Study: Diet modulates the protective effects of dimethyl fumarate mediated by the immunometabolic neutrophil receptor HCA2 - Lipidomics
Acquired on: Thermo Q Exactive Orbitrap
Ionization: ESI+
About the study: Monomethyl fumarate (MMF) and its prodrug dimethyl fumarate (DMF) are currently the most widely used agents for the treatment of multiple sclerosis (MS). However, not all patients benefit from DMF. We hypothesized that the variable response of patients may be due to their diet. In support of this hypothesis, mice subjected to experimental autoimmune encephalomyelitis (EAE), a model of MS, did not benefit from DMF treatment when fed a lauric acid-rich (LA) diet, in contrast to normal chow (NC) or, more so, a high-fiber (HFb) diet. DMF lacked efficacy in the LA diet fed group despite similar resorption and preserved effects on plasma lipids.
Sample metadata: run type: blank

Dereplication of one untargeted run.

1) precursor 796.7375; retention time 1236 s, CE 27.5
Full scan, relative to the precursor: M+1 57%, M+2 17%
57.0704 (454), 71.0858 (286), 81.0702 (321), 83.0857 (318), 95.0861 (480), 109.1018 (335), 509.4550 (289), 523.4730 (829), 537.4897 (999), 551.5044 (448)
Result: triacylglycerol; TG 46:0; C49H94O6; [M+NH4]+.
Fragment ions: m/z 57.0704 C4H9+; m/z 71.0858 C5H11+; m/z 81.0702 C6H9+; m/z 83.0857 C6H11+; m/z 95.0861 C7H11+; m/z 109.1018 C8H13+; m/z 509.4550 C32H61O4+; m/z 523.4730 C33H63O4+; m/z 537.4897 C34H65O4+; m/z 551.5044 C35H67O4+

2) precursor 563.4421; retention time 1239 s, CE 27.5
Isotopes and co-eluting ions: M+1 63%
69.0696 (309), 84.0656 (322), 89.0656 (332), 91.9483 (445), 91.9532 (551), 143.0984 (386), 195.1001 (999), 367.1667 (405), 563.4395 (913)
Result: Not annotated.

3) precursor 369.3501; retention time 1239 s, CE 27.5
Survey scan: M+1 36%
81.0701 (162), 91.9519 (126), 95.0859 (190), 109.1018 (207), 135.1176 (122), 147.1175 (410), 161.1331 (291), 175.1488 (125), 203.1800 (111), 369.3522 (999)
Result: Composition C27H45+; not identified further. Likely class: Steroids and steroid derivatives.
Fragment ions: m/z 81.0701 C6H9+; m/z 95.0859 C7H11+; m/z 109.1018 C8H13+; m/z 135.1176 C10H15+; m/z 147.1175 C11H15+; m/z 161.1331 C12H17+; m/z 175.1488 C13H19+; m/z 203.1800 C15H23+; m/z 369.3522 precursor

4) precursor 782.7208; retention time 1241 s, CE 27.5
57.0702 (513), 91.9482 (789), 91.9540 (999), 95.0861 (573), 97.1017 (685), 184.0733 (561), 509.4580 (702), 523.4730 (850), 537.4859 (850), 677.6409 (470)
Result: Precursor ion composition C48H96NO6+; no structure assigned.
Fragment ions: m/z 57.0702 C4H9+; m/z 95.0861 C7H11+; m/z 97.1017 C7H13+; m/z 509.4580 C32H61O4+; m/z 523.4730 C33H63O4+; m/z 537.4859 C34H65O4+

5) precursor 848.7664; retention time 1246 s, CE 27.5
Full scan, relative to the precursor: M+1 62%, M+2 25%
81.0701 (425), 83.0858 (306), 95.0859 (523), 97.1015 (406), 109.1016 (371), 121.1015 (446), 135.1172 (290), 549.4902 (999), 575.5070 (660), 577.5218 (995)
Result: Lipid: TG 50:2 (C53H98O6, [M+NH4]+).
Fragment ions: m/z 81.0701 C6H9+; m/z 83.0858 C6H11+; m/z 95.0859 C7H11+; m/z 97.1015 C7H13+; m/z 109.1016 C8H13+; m/z 121.1015 C9H13+; m/z 135.1172 C10H15+; m/z 549.4902 C35H65O4+; m/z 575.5070 C37H67O4+; m/z 577.5218 C37H69O4+

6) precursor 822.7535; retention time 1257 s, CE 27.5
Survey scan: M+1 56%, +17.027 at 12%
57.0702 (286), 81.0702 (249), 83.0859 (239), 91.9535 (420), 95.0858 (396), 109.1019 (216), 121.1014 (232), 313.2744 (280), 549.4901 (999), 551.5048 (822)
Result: triacylglycerol; TG 48:1; C51H96O6; [M+NH4]+.
Fragment ions: m/z 57.0702 C4H9+; m/z 81.0702 C6H9+; m/z 83.0859 C6H11+; m/z 95.0858 C7H11+; m/z 109.1019 C8H13+; m/z 121.1014 C9H13+; m/z 313.2744 C19H37O3+; m/z 549.4901 C35H65O4+; m/z 551.5048 C35H67O4+

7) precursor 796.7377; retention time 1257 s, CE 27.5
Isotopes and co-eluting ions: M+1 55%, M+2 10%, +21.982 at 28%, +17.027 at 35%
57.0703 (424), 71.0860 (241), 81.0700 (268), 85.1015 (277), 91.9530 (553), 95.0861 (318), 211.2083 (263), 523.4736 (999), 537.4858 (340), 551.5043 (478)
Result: Composition C49H98NO6+; not identified further. Likely class: Glycerolipids.
Fragment ions: m/z 57.0703 C4H9+; m/z 71.0860 C5H11+; m/z 81.0700 C6H9+; m/z 85.1015 C6H13+; m/z 95.0861 C7H11+; m/z 523.4736 C33H63O4+; m/z 537.4858 C34H65O4+; m/z 551.5043 C35H67O4+

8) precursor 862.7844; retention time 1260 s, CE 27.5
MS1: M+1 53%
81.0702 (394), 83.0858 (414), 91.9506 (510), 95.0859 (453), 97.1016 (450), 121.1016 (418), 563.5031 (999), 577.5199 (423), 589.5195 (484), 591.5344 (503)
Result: Level 3: TG 51:2 | C54H100O6 | [M+NH4]+. Only the total of carbons and double bonds is known.
Fragment ions: m/z 81.0702 C6H9+; m/z 83.0858 C6H11+; m/z 95.0859 C7H11+; m/z 97.1016 C7H13+; m/z 121.1016 C9H13+; m/z 563.5031 C36H67O4+; m/z 577.5199 C37H69O4+; m/z 589.5195 C38H69O4+; m/z 591.5344 C38H71O4+

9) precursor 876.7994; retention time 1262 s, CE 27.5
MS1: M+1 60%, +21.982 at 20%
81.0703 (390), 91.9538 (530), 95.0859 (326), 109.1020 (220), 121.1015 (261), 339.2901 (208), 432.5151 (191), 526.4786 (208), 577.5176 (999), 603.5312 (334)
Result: [M+NH4]+ of TG 52:2, C55H102O6 (rule-based lipid annotation).
Fragment ions: m/z 81.0703 C6H9+; m/z 95.0859 C7H11+; m/z 109.1020 C8H13+; m/z 121.1015 C9H13+; m/z 339.2901 C21H39O3+; m/z 577.5176 C37H69O4+

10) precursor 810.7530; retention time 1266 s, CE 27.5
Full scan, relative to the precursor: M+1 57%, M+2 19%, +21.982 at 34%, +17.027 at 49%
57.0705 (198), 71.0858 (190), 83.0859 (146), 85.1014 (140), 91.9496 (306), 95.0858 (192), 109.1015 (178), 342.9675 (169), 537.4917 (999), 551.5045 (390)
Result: Level 3: TG 47:0 | C50H96O6 | [M+NH4]+. Only the total of carbons and double bonds is known.
Fragment ions: m/z 57.0705 C4H9+; m/z 71.0858 C5H11+; m/z 83.0859 C6H11+; m/z 85.1014 C6H13+; m/z 95.0858 C7H11+; m/z 109.1015 C8H13+; m/z 537.4917 C34H65O4+; m/z 551.5045 C35H67O4+

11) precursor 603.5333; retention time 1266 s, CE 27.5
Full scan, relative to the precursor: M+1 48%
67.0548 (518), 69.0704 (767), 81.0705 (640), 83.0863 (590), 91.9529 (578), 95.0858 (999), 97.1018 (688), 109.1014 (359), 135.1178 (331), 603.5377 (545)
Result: Ion C39H71O4+, likely [M+H-H2O]+ of C39H72O5; structure open. Likely class: Glycerolipids.
Fragment ions: m/z 67.0548 C5H7+; m/z 69.0704 C5H9+; m/z 81.0705 C6H9+; m/z 83.0863 C6H11+; m/z 95.0858 C7H11+; m/z 97.1018 C7H13+; m/z 109.1014 C8H13+; m/z 135.1178 C10H15+; m/z 603.5377 precursor

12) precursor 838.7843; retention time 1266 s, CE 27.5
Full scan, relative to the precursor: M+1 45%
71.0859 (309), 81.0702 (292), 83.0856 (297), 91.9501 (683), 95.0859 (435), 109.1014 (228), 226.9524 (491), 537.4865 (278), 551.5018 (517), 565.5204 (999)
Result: [M+NH4]+ of TG 49:0, C52H100O6 (rule-based lipid annotation). Only the total of carbons and double bonds is known.
Fragment ions: m/z 71.0859 C5H11+; m/z 81.0702 C6H9+; m/z 83.0856 C6H11+; m/z 95.0859 C7H11+; m/z 109.1014 C8H13+; m/z 537.4865 C34H65O4+; m/z 551.5018 C35H67O4+; m/z 565.5204 C36H69O4+

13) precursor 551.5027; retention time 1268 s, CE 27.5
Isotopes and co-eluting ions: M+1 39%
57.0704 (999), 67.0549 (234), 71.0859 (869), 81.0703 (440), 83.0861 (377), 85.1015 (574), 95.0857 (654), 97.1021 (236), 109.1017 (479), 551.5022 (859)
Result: Composition C35H67O4+; not identified further.
Fragment ions: m/z 57.0704 C4H9+; m/z 67.0549 C5H7+; m/z 71.0859 C5H11+; m/z 81.0703 C6H9+; m/z 83.0861 C6H11+; m/z 85.1015 C6H13+; m/z 95.0857 C7H11+; m/z 97.1021 C7H13+; m/z 109.1017 C8H13+; m/z 551.5022 precursor

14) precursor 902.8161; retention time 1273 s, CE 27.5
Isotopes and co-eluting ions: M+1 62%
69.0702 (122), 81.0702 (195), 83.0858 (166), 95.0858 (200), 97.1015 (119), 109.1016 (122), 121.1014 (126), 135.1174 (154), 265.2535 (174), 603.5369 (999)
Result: triacylglycerol; TG 54:3; C57H104O6; [M+NH4]+. Only the total of carbons and double bonds is known.
Fragment ions: m/z 69.0702 C5H9+; m/z 81.0702 C6H9+; m/z 83.0858 C6H11+; m/z 95.0858 C7H11+; m/z 97.1015 C7H13+; m/z 109.1016 C8H13+; m/z 121.1014 C9H13+; m/z 135.1174 C10H15+; m/z 265.2535 C18H33O+; m/z 603.5369 C39H71O4+

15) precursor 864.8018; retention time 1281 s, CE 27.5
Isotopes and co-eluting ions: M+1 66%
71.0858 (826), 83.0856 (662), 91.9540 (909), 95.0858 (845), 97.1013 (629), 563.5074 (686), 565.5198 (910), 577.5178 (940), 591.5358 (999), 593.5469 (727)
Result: Level 3: TG 51:1 | C54H102O6 | [M+NH4]+.
Fragment ions: m/z 71.0858 C5H11+; m/z 83.0856 C6H11+; m/z 95.0858 C7H11+; m/z 97.1013 C7H13+; m/z 563.5074 C36H67O4+; m/z 565.5198 C36H69O4+; m/z 577.5178 C37H69O4+; m/z 591.5358 C38H71O4+

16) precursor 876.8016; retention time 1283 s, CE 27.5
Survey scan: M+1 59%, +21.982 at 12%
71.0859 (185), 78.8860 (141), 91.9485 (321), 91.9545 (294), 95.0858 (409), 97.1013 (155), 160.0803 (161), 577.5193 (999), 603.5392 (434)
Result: triacylglycerol; TG 52:2; C55H102O6; [M+NH4]+.
Fragment ions: m/z 71.0859 C5H11+; m/z 95.0858 C7H11+; m/z 97.1013 C7H13+; m/z 577.5193 C37H69O4+; m/z 603.5392 C39H71O4+

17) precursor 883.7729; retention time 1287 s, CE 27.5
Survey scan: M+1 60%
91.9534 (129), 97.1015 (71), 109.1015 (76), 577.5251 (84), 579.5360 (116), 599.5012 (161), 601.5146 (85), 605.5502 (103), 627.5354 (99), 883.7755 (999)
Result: Ion C55H104NaO6+, likely [M+Na]+ of C55H104O6; structure open. Likely class: Glycerolipids.
Fragment ions: m/z 97.1015 C7H13+; m/z 109.1015 C8H13+; m/z 577.5251 C37H69O4+; m/z 599.5012 C37H68NaO4+; m/z 601.5146 C37H70NaO4+; m/z 627.5354 C39H72NaO4+; m/z 883.7755 precursor

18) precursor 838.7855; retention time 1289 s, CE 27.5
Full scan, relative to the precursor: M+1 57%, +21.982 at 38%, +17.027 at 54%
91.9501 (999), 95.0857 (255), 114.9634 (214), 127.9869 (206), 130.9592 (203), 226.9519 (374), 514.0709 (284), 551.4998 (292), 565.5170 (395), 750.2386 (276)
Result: Level 3: TG 49:0 | C52H100O6 | [M+NH4]+.
Fragment ions: m/z 95.0857 C7H11+; m/z 565.5170 C36H69O4+

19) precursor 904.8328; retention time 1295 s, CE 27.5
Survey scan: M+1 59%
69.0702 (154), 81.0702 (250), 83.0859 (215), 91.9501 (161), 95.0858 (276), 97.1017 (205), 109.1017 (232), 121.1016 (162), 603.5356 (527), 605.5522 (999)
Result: Level 3: TG 54:2 | C57H106O6 | [M+NH4]+. Sum composition; the individual chains are not resolved.
Fragment ions: m/z 69.0702 C5H9+; m/z 81.0702 C6H9+; m/z 83.0859 C6H11+; m/z 95.0858 C7H11+; m/z 97.1017 C7H13+; m/z 109.1017 C8H13+; m/z 121.1016 C9H13+; m/z 603.5356 C39H71O4+; m/z 605.5522 C39H73O4+

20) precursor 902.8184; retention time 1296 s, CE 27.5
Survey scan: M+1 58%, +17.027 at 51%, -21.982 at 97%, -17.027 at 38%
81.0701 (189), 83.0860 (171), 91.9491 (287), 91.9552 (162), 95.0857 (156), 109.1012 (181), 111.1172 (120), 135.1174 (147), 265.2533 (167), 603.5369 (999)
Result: triacylglycerol; TG 54:3; C57H104O6; [M+NH4]+.
Fragment ions: m/z 81.0701 C6H9+; m/z 83.0860 C6H11+; m/z 95.0857 C7H11+; m/z 109.1012 C8H13+; m/z 111.1172 C8H15+; m/z 135.1174 C10H15+; m/z 265.2533 C18H33O+; m/z 603.5369 C39H71O4+

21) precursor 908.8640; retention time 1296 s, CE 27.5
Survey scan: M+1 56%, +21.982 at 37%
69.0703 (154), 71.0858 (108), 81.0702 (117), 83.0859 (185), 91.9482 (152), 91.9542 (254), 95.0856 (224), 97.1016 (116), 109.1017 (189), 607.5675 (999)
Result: Lipid: TG 54:0 (C57H110O6, [M+NH4]+).
Fragment ions: m/z 69.0703 C5H9+; m/z 71.0858 C5H11+; m/z 81.0702 C6H9+; m/z 83.0859 C6H11+; m/z 95.0856 C7H11+; m/z 97.1016 C7H13+; m/z 109.1017 C8H13+; m/z 607.5675 C39H75O4+

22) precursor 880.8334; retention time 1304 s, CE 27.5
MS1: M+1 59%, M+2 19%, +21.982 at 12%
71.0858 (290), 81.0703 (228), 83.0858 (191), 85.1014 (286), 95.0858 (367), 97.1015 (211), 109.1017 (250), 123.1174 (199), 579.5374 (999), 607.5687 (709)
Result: Lipid: TG 52:0 (C55H106O6, [M+NH4]+). Sum composition; the individual chains are not resolved.
Fragment ions: m/z 71.0858 C5H11+; m/z 81.0703 C6H9+; m/z 83.0858 C6H11+; m/z 85.1014 C6H13+; m/z 95.0858 C7H11+; m/z 97.1015 C7H13+; m/z 109.1017 C8H13+; m/z 123.1174 C9H15+; m/z 579.5374 C37H71O4+; m/z 607.5687 C39H75O4+

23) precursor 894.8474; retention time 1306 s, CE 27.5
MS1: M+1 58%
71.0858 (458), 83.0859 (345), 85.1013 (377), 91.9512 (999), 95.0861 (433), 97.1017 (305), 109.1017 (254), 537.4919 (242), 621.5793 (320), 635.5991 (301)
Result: triacylglycerol; TG 53:0; C56H108O6; [M+NH4]+.
Fragment ions: m/z 71.0858 C5H11+; m/z 83.0859 C6H11+; m/z 85.1013 C6H13+; m/z 95.0861 C7H11+; m/z 97.1017 C7H13+; m/z 109.1017 C8H13+; m/z 537.4919 C34H65O4+; m/z 621.5793 C40H77O4+; m/z 635.5991 C41H79O4+

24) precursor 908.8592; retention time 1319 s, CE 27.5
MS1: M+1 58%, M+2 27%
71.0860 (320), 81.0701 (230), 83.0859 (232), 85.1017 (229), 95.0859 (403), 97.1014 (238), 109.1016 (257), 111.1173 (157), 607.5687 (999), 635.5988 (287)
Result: [M+NH4]+ of TG 54:0, C57H110O6 (rule-based lipid annotation).
Fragment ions: m/z 71.0860 C5H11+; m/z 81.0701 C6H9+; m/z 83.0859 C6H11+; m/z 85.1017 C6H13+; m/z 95.0859 C7H11+; m/z 97.1014 C7H13+; m/z 109.1016 C8H13+; m/z 111.1173 C8H15+; m/z 607.5687 C39H75O4+; m/z 635.5988 C41H79O4+

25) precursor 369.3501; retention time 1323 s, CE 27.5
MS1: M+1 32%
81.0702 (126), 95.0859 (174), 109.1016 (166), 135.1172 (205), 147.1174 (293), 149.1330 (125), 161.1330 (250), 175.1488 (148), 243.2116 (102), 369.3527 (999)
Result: Composition C27H45+; not identified further. Likely class: Steroids and steroid derivatives.
Fragment ions: m/z 81.0702 C6H9+; m/z 95.0859 C7H11+; m/z 109.1016 C8H13+; m/z 135.1172 C10H15+; m/z 147.1174 C11H15+; m/z 149.1330 C11H17+; m/z 161.1330 C12H17+; m/z 175.1488 C13H19+; m/z 243.2116 C18H27+; m/z 369.3527 precursor

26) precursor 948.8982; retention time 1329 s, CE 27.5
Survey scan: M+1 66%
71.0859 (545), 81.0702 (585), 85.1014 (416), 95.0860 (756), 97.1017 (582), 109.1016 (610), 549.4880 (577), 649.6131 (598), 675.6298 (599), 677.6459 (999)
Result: Level 3: TG 57:1 | C60H114O6 | [M+NH4]+. Only the total of carbons and double bonds is known.
Fragment ions: m/z 71.0859 C5H11+; m/z 81.0702 C6H9+; m/z 85.1014 C6H13+; m/z 95.0860 C7H11+; m/z 97.1017 C7H13+; m/z 109.1016 C8H13+; m/z 549.4880 C35H65O4+; m/z 649.6131 C42H81O4+; m/z 675.6298 C44H83O4+; m/z 677.6459 C44H85O4+

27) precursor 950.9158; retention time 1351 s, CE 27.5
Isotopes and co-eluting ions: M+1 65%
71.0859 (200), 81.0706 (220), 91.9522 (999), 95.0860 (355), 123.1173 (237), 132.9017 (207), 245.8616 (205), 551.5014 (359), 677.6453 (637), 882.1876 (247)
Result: triacylglycerol; TG 57:0; C60H116O6; [M+NH4]+.
Fragment ions: m/z 71.0859 C5H11+; m/z 81.0706 C6H9+; m/z 95.0860 C7H11+; m/z 123.1173 C9H15+; m/z 551.5014 C35H67O4+; m/z 677.6453 C44H85O4+
